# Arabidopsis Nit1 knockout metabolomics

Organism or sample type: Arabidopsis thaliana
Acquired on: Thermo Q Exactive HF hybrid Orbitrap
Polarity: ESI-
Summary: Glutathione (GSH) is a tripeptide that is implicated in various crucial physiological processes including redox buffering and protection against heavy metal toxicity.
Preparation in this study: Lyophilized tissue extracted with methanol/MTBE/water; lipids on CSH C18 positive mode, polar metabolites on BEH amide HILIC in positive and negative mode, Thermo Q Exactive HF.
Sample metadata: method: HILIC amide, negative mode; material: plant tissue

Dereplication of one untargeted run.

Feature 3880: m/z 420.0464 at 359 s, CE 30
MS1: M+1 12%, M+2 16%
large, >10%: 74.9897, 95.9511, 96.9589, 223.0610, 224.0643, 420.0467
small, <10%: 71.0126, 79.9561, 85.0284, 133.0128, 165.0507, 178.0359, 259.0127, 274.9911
C12H23NO9S3, seen as [M-H]-. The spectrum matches 4-Methylthiobutyl glucosinolate, CSCCCCC(=NOS(=O)(=O)O)SC1OC(CO)C(O)C(O)C1O (MSI level 2).
Peaks: 74.9897 C2H3OS-; 85.0284 C4H5O2-; 96.9589 HO4S- hydrogen sulfate; 178.0359 C6H12NOS2-; 420.0467 C12H22NO9S3- precursor

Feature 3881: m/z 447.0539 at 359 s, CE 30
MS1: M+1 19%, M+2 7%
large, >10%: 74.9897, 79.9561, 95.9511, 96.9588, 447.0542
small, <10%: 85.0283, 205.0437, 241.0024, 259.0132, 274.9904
C16H20N2O9S2, seen as [M-H]-. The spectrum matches Indolylmethyl glucosinolate, O=S(=O)(O)ON=C(Cc1c[nH]c2ccccc12)SC1OC(CO)C(O)C(O)C1O (MSI level 2).
Peaks: 74.9897 C2H3OS-; 85.0283 C4H5O2-; 96.9588 HO4S- hydrogen sulfate; 205.0437 C6H9N2O6-; 447.0542 C16H19N2O9S2- precursor

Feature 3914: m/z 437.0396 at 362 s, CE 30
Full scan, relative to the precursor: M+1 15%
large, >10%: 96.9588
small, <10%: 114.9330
The ion is C15H17O13S-. This ion alone may not settle the call.
Peaks: 96.9588 HO4S-

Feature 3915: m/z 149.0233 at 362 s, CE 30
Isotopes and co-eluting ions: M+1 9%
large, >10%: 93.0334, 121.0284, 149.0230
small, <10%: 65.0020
Ion formula probably C8H5O3-.
Peaks: 93.0334 C6H5O- (C2O2 lost); 121.0284 C7H5O2- (CO lost); 149.0230 C8H5O3- precursor

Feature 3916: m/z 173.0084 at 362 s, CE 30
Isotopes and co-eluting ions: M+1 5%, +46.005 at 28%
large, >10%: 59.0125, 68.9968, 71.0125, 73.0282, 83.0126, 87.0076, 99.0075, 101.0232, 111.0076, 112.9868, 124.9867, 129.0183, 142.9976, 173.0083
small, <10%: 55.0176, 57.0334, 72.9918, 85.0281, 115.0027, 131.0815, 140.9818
[M-H]- of Dehydroascorbic acid (C6H6O6); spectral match. O=C1OC(C(O)CO)C(=O)C1=O.
Peaks: 55.0176 C3H3O-; 57.0334 C3H5O-; 59.0125 C2H3O2- acetate or sugar cross-ring ion; 68.9968 C3HO2-; 71.0125 C3H3O2-; 72.9918 C2HO3-; 73.0282 C3H5O2- (C3O4 lost); 83.0126 C4H3O2- (C2H2O4 lost); 85.0281 C4H5O2- (C2O4 lost); 87.0076 C3H3O3- (C3H2O3 lost); 99.0075 C4H3O3- (C2H2O3 lost); 111.0076 C5H3O3- (CH2O3 lost); 112.9868 C4HO4- (piece *C1OC(=O)C(=O)C1=O); 115.0027 C4H3O4- (C2H2O2 lost); 129.0183 C5H5O4- (CO2 lost); 142.9976 C5H3O5- (CH2O lost); 173.0083 C6H5O6- precursor

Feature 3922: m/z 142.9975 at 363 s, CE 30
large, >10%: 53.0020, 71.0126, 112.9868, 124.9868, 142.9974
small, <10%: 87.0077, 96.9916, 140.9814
The ion is C5H3O5-.
Peaks: 53.0020 C3HO- (C2H2O4 lost); 71.0126 C3H3O2- (C2O3 lost); 87.0077 C3H3O3- (C2O2 lost); 96.9916 C4HO3- (CH2O2 lost); 112.9868 C4HO4- (CH2O lost); 142.9974 C5H3O5- precursor

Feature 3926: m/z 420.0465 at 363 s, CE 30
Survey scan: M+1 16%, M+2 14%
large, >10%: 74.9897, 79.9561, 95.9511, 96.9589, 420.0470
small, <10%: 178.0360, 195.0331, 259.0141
Level 2: 4-Methylthiobutyl glucosinolate | C12H23NO9S3 | [M-H]- | CSCCCCC(=NOS(=O)(=O)O)SC1OC(CO)C(O)C(O)C1O.
Peaks: 74.9897 C2H3OS-; 96.9589 HO4S- hydrogen sulfate; 178.0360 C6H12NOS2-; 420.0470 C12H22NO9S3- precursor

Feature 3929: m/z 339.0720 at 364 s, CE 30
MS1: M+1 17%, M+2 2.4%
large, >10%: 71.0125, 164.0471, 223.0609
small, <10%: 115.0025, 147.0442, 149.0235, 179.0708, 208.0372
C15H16O9, seen as [M-H]-. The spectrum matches Sinapoyl malate, COc1cc(C=CC(=O)OC(CC(=O)O)C(=O)O)cc(OC)c1O (MSI level 2). A positional isomer or stereoisomer could give the same spectrum.
Peaks: 71.0125 C3H3O2-; 115.0025 C4H3O4- (piece *C(CC(=O)O)C(=O)O); 147.0442 C9H7O2-; 149.0235 C8H5O3-; 164.0471 C9H8O3-•; 179.0708 C10H11O3- (piece *C=Cc1cc(OC)c(O)c(OC)c1)

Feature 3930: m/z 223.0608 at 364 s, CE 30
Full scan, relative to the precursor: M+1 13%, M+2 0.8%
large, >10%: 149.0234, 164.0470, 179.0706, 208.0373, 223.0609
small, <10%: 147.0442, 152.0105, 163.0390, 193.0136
[M-H]- of Sinapic acid (C11H12O5); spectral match. c1c(C=CC(=O)O)cc(OC)c(O)c1OC Co-elutes with 3929, which gives this ion as a fragment: possibly formed in the source.
Peaks: 149.0234 C8H5O3- (C3H6O2 lost); 163.0390 C9H7O3- coumarate; 164.0470 C9H8O3-•; 179.0706 C10H11O3- (CO2 lost); 193.0136 C9H5O5- (C2H6 lost); 208.0373 C10H8O5-•; 223.0609 C11H11O5- precursor

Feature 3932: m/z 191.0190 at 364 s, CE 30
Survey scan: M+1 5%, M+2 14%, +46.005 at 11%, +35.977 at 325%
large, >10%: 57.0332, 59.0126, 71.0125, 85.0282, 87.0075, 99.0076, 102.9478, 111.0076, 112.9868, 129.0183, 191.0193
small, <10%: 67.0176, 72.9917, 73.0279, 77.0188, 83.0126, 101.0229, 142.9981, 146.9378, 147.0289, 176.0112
The ion is C6H7O7-.
Peaks: 57.0332 C3H5O-; 59.0126 C2H3O2-; 67.0176 C4H3O-; 71.0125 C3H3O2-; 72.9917 C2HO3-; 83.0126 C4H3O2-; 85.0282 C4H5O2-; 87.0075 C3H3O3-; 99.0076 C4H3O3- (C2H4O4 lost); 111.0076 C5H3O3- (CH4O4 lost); 112.9868 C4HO4- (C2H6O3 lost); 129.0183 C5H5O4- (CH2O3 lost); 191.0193 C6H7O7- precursor

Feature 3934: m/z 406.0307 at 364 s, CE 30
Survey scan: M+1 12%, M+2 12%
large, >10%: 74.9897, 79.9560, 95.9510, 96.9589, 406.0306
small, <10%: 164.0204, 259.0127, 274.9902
Level 2: 3-Methylthio-n-propyl glucosinolate | C11H21NO9S3 | [M-H]- | CSCCCC(=NOS(=O)(=O)O)SC1OC(CO)C(O)C(O)C1O.
Peaks: 74.9897 C2H3OS-; 96.9589 HO4S- hydrogen sulfate; 164.0204 C5H10NOS2-; 259.0127 C7H15O4S3-; 406.0306 C11H20NO9S3- precursor

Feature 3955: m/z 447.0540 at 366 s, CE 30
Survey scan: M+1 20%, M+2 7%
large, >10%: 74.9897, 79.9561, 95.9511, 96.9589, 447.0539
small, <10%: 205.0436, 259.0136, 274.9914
[M-H]- of Indolylmethyl glucosinolate (C16H20N2O9S2); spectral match. O=S(=O)(O)ON=C(Cc1c[nH]c2ccccc12)SC1OC(CO)C(O)C(O)C1O.
Peaks: 74.9897 C2H3OS-; 96.9589 HO4S- hydrogen sulfate; 447.0539 C16H19N2O9S2- precursor
